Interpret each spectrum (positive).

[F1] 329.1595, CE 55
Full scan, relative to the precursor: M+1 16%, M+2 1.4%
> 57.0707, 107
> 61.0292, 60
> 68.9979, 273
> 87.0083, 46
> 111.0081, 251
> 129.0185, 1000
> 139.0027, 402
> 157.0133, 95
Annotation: Composition C16H25O7+; not identified further. Class: Carboxylic acids and derivatives. Estimated probability 0.99. Eluted at 743 s.
Chance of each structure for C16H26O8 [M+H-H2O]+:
CCCCCCCCOC(=O)CC(O)(CC(=O)OC(C)=O)C(=O)O, p=10%
CCCCOC(=O)CC(O)(CC(=O)OCCCC)C(=O)OC(C)=O, p=9%
CCCCOC(=O)CC(O)(CC(=O)OC(C)=O)C(=O)OCCCC, p=9%
3-acetyloxycarbonyl-3-hydroxy-5-octoxy-5-oxopentanoic acid, CCCCCCCCOC(=O)CC(O)(CC(=O)O)C(=O)OC(C)=O, p=5%
CCCCC(CC)COC(=O)CC(O)(CC(=O)OC(C)=O)C(=O)O, p=5%
not listed, p=62%
Fragment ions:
57.0707 C4H9+
61.0292 C2H5O2+
68.9979 C3HO2+
87.0083 C3H3O3+
111.0081 C5H3O3+
129.0185 C5H5O4+
157.0133 C6H5O5+

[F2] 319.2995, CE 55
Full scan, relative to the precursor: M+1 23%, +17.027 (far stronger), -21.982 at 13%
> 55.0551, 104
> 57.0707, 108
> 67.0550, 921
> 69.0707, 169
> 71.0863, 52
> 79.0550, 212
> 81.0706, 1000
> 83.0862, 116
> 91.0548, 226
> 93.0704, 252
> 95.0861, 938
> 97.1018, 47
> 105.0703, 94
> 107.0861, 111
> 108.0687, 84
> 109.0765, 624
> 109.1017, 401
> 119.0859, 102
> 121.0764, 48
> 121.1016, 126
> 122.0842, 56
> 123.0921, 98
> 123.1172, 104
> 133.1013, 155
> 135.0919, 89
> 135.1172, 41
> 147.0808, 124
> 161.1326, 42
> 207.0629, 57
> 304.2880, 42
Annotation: Composition C22H39O+; not identified further. Class: Fatty Acyls. Estimated probability 1.00. Eluted at 744 s.
Fragment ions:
55.0551 C4H7+
57.0707 C4H9+
67.0550 C5H7+
69.0707 C5H9+
71.0863 C5H11+
79.0550 C6H7+
81.0706 C6H9+
83.0862 C6H11+
91.0548 C7H7+
93.0704 C7H9+
95.0861 C7H11+
97.1018 C7H13+
105.0703 C8H9+
107.0861 C8H11+
109.1017 C8H13+
119.0859 C9H11+
121.1016 C9H13+
123.1172 C9H15+
133.1013 C10H13+
135.1172 C10H15+
161.1326 C12H17+

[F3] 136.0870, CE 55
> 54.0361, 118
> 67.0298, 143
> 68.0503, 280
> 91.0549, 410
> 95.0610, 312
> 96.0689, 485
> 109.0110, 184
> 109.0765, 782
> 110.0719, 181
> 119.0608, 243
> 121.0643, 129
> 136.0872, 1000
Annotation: Composition C7H10N3+; not identified further. Estimated probability 1.00. Eluted at 744 s.
Fragment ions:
67.0298 C3H3N2+ (C4H7N lost)
68.0503 C4H6N+ (C3H4N2 lost)
95.0610 C5H7N2+ (C2H3N lost)
109.0765 C6H9N2+ (HCN lost)
110.0719 C5H8N3+ (C2H2 lost)
119.0608 C7H7N2+ (NH3 lost)
121.0643 C6H7N3+•
136.0872 C7H10N3+ precursor

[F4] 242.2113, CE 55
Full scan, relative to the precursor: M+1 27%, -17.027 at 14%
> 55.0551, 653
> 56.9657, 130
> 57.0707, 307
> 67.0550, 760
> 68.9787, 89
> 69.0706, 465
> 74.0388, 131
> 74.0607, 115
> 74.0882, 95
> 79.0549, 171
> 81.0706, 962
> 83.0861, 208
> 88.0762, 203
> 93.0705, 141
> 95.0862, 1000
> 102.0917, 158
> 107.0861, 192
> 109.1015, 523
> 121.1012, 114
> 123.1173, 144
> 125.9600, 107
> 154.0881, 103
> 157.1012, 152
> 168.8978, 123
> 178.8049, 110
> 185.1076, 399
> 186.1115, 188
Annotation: Composition C14H28NO2+; not identified further. Estimated probability 0.99. Eluted at 744 s.
Fragment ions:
55.0551 C4H7+
57.0707 C4H9+
67.0550 C5H7+
69.0706 C5H9+
79.0549 C6H7+
81.0706 C6H9+
83.0861 C6H11+
93.0705 C7H9+
95.0862 C7H11+
107.0861 C8H11+
109.1015 C8H13+
121.1012 C9H13+
123.1173 C9H15+

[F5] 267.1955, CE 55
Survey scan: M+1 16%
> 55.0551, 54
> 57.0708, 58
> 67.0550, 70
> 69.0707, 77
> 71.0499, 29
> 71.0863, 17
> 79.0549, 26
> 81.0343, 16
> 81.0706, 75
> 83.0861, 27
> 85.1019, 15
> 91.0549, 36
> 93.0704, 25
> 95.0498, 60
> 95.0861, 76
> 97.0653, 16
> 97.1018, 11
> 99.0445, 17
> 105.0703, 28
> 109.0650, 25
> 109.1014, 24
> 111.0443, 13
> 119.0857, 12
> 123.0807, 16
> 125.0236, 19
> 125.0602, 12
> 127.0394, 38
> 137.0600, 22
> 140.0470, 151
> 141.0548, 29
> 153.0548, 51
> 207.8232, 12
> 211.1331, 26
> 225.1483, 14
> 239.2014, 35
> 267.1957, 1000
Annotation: Composition C16H27O3+; not identified further. Estimated probability 1.00. Eluted at 746 s.
Fragment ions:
55.0551 C4H7+
57.0708 C4H9+
67.0550 C5H7+
69.0707 C5H9+
71.0499 C4H7O+
71.0863 C5H11+
79.0549 C6H7+
81.0343 C5H5O+
81.0706 C6H9+
83.0861 C6H11+
85.1019 C6H13+
91.0549 C7H7+
93.0704 C7H9+
95.0498 C6H7O+
95.0861 C7H11+
97.0653 C6H9O+
97.1018 C7H13+
99.0445 C5H7O2+
105.0703 C8H9+
109.0650 C7H9O+
109.1014 C8H13+
111.0443 C6H7O2+
119.0857 C9H11+
123.0807 C8H11O+
125.0236 C6H5O3+
125.0602 C7H9O2+
127.0394 C6H7O3+
137.0600 C8H9O2+
140.0470 C7H8O3+•
141.0548 C7H9O3+
153.0548 C8H9O3+
211.1331 C12H19O3+ (C4H8 lost)
239.2014 C15H27O2+ (CO lost)
267.1957 C16H27O3+ precursor

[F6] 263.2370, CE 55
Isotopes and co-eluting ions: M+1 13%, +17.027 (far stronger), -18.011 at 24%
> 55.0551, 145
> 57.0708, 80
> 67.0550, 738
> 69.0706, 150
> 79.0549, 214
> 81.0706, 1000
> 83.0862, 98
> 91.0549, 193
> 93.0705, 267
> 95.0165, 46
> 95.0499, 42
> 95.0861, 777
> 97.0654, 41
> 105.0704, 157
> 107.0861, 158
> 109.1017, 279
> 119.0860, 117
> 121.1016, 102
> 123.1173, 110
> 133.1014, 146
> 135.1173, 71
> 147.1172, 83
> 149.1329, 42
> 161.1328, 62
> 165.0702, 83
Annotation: Composition C18H31O+; not identified further. Class: Fatty Acyls. Estimated probability 1.00. Eluted at 747 s.
Fragment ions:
55.0551 C4H7+
57.0708 C4H9+
67.0550 C5H7+
69.0706 C5H9+
79.0549 C6H7+
81.0706 C6H9+
83.0862 C6H11+
91.0549 C7H7+
93.0705 C7H9+
95.0499 C6H7O+
95.0861 C7H11+
97.0654 C6H9O+
105.0704 C8H9+
107.0861 C8H11+
109.1017 C8H13+
119.0860 C9H11+
121.1016 C9H13+
123.1173 C9H15+
133.1014 C10H13+
135.1173 C10H15+
147.1172 C11H15+
149.1329 C11H17+
161.1328 C12H17+

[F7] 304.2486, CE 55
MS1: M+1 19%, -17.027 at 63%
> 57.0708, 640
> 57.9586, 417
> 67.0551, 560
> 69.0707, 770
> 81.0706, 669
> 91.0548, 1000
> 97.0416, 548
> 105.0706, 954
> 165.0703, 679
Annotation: Ion formula probably C16H34NO4+. Estimated probability 0.68. Eluted at 747 s.
Fragment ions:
57.0708 C4H9+
67.0551 C5H7+
69.0707 C5H9+
81.0706 C6H9+
91.0548 C7H7+
105.0706 C8H9+

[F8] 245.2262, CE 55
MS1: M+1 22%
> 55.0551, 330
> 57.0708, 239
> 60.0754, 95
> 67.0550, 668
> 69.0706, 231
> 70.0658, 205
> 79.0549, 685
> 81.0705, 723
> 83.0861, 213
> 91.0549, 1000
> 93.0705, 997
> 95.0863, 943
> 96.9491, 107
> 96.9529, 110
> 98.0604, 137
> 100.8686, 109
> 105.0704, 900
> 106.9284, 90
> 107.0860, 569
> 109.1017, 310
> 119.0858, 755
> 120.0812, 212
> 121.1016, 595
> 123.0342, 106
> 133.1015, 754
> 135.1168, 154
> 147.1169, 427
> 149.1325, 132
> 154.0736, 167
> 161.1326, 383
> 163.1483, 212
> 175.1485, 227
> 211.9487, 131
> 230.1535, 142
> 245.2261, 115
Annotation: Formula only (level 4): ion C18H29+; adduct uncertain. Eluted at 748 s.
Fragment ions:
55.0551 C4H7+
57.0708 C4H9+
67.0550 C5H7+
69.0706 C5H9+
79.0549 C6H7+
81.0705 C6H9+
83.0861 C6H11+
91.0549 C7H7+
93.0705 C7H9+
95.0863 C7H11+
105.0704 C8H9+
107.0860 C8H11+
109.1017 C8H13+
119.0858 C9H11+
121.1016 C9H13+
133.1015 C10H13+
135.1168 C10H15+
147.1169 C11H15+ (C7H14 lost)
149.1325 C11H17+ (C7H12 lost)
161.1326 C12H17+ (C6H12 lost)
163.1483 C12H19+ (C6H10 lost)
175.1485 C13H19+ (C5H10 lost)
245.2261 C18H29+ precursor

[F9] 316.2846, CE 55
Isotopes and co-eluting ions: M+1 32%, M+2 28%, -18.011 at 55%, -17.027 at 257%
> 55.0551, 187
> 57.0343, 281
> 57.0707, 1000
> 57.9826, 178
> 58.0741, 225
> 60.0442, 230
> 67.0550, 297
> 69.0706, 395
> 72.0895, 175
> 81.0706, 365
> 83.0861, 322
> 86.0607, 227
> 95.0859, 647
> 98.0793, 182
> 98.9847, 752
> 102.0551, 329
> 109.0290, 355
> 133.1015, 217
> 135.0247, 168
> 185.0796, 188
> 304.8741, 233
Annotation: Composition C18H38NO3+; not identified further. Estimated probability 0.93. Eluted at 749 s.
Fragment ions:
55.0551 C4H7+
57.0343 C3H5O+
57.0707 C4H9+
60.0442 C2H6NO+
67.0550 C5H7+
69.0706 C5H9+
81.0706 C6H9+
83.0861 C6H11+
86.0607 C4H8NO+
95.0859 C7H11+
102.0551 C4H8NO2+
133.1015 C10H13+

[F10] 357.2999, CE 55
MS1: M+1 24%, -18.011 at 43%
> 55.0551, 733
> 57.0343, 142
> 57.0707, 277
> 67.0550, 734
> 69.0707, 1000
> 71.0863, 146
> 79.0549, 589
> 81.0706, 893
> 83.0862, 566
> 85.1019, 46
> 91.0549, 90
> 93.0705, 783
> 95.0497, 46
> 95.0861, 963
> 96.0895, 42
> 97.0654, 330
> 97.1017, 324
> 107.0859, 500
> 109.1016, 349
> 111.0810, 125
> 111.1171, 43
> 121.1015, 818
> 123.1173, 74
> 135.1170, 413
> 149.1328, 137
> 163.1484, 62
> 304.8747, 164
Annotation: Lipid MG 18:1 (C21H40O4, [M+H]+); chains and positions are not fixed. Estimated probability 0.96. Eluted at 751 s.
Fragment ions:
55.0551 C4H7+
57.0343 C3H5O+
57.0707 C4H9+
67.0550 C5H7+
69.0707 C5H9+
71.0863 C5H11+
79.0549 C6H7+
81.0706 C6H9+
83.0862 C6H11+
85.1019 C6H13+
91.0549 C7H7+
93.0705 C7H9+
95.0497 C6H7O+
95.0861 C7H11+
97.0654 C6H9O+
97.1017 C7H13+
107.0859 C8H11+
109.1016 C8H13+
111.0810 C7H11O+
111.1171 C8H15+
121.1015 C9H13+
123.1173 C9H15+
135.1170 C10H15+
149.1328 C11H17+
163.1484 C12H19+

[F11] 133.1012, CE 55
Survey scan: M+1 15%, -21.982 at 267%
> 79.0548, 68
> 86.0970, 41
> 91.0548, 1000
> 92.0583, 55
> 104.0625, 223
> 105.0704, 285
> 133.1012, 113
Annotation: Composition C10H13+; not identified further. Estimated probability 0.99. Co-elutes with F8, which gives this ion as a fragment: possibly formed in the source. Eluted at 752 s.
Fragment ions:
79.0548 C6H7+ (C4H6 lost)
91.0548 C7H7+ (C3H6 lost)
104.0625 C8H8+•
105.0704 C8H9+ (C2H4 lost)
133.1012 C10H13+ precursor

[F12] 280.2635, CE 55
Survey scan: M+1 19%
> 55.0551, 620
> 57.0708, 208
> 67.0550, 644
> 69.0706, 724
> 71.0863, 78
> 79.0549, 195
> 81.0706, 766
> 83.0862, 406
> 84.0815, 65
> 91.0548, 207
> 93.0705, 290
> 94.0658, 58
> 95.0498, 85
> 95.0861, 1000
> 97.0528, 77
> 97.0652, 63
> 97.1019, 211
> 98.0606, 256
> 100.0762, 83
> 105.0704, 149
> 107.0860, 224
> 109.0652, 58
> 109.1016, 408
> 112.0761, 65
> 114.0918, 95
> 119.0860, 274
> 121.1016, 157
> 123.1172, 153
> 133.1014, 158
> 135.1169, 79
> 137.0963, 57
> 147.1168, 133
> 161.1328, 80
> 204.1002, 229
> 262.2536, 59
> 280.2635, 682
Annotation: Composition C18H34NO+; not identified further. Estimated probability 1.00. Eluted at 754 s.
Fragment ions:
55.0551 C4H7+
57.0708 C4H9+
67.0550 C5H7+
69.0706 C5H9+
71.0863 C5H11+
79.0549 C6H7+
81.0706 C6H9+
83.0862 C6H11+
84.0815 C5H10N+
91.0548 C7H7+
93.0705 C7H9+
94.0658 C6H8N+
95.0498 C6H7O+
95.0861 C7H11+
97.0652 C6H9O+
97.1019 C7H13+
98.0606 C5H8NO+
100.0762 C5H10NO+
105.0704 C8H9+
107.0860 C8H11+
109.0652 C7H9O+
109.1016 C8H13+
112.0761 C6H10NO+
114.0918 C6H12NO+
119.0860 C9H11+
121.1016 C9H13+
123.1172 C9H15+
133.1014 C10H13+
135.1169 C10H15+
137.0963 C9H13O+
147.1168 C11H15+
262.2536 C18H32N+ (H2O lost)
280.2635 C18H34NO+ precursor

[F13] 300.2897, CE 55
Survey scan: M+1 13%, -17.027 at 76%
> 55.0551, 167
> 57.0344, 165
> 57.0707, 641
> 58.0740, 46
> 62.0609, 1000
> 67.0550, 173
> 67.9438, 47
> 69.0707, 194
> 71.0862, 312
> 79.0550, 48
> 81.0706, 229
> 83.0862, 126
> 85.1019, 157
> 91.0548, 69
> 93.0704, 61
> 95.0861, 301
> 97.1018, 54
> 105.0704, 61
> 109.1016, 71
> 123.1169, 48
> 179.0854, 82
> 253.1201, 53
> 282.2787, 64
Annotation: N-acylethanolamine; NAE 16:0; C18H37NO2; [M+H]+. Eluted at 754 s.
Fragment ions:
55.0551 C4H7+
57.0344 C3H5O+
57.0707 C4H9+
62.0609 C2H8NO+
67.0550 C5H7+
69.0707 C5H9+
71.0862 C5H11+
79.0550 C6H7+
81.0706 C6H9+
83.0862 C6H11+
85.1019 C6H13+
91.0548 C7H7+
93.0704 C7H9+
95.0861 C7H11+
97.1018 C7H13+
105.0704 C8H9+
109.1016 C8H13+
123.1169 C9H15+

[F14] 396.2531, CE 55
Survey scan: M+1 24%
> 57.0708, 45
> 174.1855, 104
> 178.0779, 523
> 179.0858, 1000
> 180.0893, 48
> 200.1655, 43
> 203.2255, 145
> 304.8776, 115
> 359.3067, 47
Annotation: Likely formula C25H33NO3 ([M+H]+, ion C25H34NO3+). Estimated probability 0.93. Eluted at 756 s.
Chance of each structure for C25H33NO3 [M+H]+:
9H-fluoren-9-ylmethyl N-(1-hydroxydecan-2-yl)carbamate, CCCCCCCCC(CO)NC(=O)OCC1c2ccccc2-c2ccccc21, p=34%
CC(C)(C)C(O)(CNC(=O)OCC1c2ccccc2-c2ccccc21)C(C)(C)C, p=3%
not listed, p=63%
Fragment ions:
57.0708 C4H9+
174.1855 C10H24NO+
178.0779 C14H10+•
179.0858 C14H11+
200.1655 C11H22NO2+

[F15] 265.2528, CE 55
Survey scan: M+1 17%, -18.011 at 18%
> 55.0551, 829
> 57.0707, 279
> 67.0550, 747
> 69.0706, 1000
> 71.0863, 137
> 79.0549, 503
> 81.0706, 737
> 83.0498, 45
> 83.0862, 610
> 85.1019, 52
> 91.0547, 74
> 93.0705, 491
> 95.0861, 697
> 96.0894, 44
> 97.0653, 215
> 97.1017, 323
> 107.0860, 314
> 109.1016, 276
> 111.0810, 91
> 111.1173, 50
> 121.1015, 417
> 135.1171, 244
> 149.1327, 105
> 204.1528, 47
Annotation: Composition C18H33O+; not identified further. Estimated probability 1.00. Eluted at 757 s.
Fragment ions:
55.0551 C4H7+
57.0707 C4H9+
67.0550 C5H7+
69.0706 C5H9+
71.0863 C5H11+
79.0549 C6H7+
81.0706 C6H9+
83.0498 C5H7O+
83.0862 C6H11+
85.1019 C6H13+
91.0547 C7H7+
93.0705 C7H9+
95.0861 C7H11+
97.0653 C6H9O+
97.1017 C7H13+
107.0860 C8H11+
109.1016 C8H13+
111.0810 C7H11O+
111.1173 C8H15+
121.1015 C9H13+
135.1171 C10H15+
149.1327 C11H17+

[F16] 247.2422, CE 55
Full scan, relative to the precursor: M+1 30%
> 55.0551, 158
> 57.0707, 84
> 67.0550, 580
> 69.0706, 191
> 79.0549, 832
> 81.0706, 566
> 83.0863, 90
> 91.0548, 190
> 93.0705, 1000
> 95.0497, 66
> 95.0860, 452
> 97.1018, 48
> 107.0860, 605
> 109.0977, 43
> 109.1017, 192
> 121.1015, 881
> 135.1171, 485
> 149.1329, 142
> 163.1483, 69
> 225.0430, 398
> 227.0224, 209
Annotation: Composition C18H31+; not identified further. Estimated probability 1.00. Eluted at 759 s.
Chance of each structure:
octadeca-7,9,12-trien-6-ol, CCCCCC=CCC=CC=CC(O)CCCCC as [M+H-H2O]+, p=6%
octadeca-9,12,15-trien-8-ol, CCC=CCC=CCC=CC(O)CCCCCCC as [M+H-H2O]+, p=5%
octadeca-3,6,9,12-tetraene, CCC=CCC=CCC=CCC=CCCCCC as [M+H]+, p=3%
not listed, p=86%
Fragment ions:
55.0551 C4H7+
57.0707 C4H9+
67.0550 C5H7+
69.0706 C5H9+
79.0549 C6H7+
81.0706 C6H9+
83.0863 C6H11+
91.0548 C7H7+
93.0705 C7H9+
95.0860 C7H11+
97.1018 C7H13+
107.0860 C8H11+
109.1017 C8H13+
121.1015 C9H13+
135.1171 C10H15+
149.1329 C11H17+ (C7H14 lost)
163.1483 C12H19+ (C6H12 lost)

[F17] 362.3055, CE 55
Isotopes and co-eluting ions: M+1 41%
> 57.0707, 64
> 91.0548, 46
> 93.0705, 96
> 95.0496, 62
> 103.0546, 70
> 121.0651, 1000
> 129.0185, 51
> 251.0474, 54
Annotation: Composition C23H40NO2+; not identified further. Estimated probability 1.00. Eluted at 763 s.
Fragment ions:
57.0707 C4H9+
91.0548 C7H7+
93.0705 C7H9+
95.0496 C6H7O+
103.0546 C8H7+
121.0651 C8H9O+

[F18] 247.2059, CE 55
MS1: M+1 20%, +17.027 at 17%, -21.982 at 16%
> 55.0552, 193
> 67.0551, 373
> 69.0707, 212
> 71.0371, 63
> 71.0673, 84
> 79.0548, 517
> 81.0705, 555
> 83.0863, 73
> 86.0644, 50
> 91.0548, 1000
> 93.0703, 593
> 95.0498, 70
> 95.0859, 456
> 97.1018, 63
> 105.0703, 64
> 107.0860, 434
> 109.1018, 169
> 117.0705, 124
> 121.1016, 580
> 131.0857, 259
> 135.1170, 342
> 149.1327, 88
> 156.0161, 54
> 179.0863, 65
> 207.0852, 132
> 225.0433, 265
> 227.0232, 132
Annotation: Composition C17H27O+; not identified further. Estimated probability 0.99. Eluted at 764 s.
Fragment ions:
55.0552 C4H7+
67.0551 C5H7+
69.0707 C5H9+
79.0548 C6H7+
81.0705 C6H9+
83.0863 C6H11+
91.0548 C7H7+
93.0703 C7H9+
95.0498 C6H7O+
95.0859 C7H11+
97.1018 C7H13+
105.0703 C8H9+
107.0860 C8H11+
109.1018 C8H13+
117.0705 C9H9+
121.1016 C9H13+
131.0857 C10H11+
135.1170 C10H15+
149.1327 C11H17+ (C6H10O lost)

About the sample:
Source: Bacteroides fragilis
Mass spectrometer: Thermo Q-Exactive HF
Sample: time: 24 h; strain: ATCC 25285; method: Fmoc-derivatization-LC-HRMS; treatment: 13C-labelled inulin tracer; material: microbial cells
Study: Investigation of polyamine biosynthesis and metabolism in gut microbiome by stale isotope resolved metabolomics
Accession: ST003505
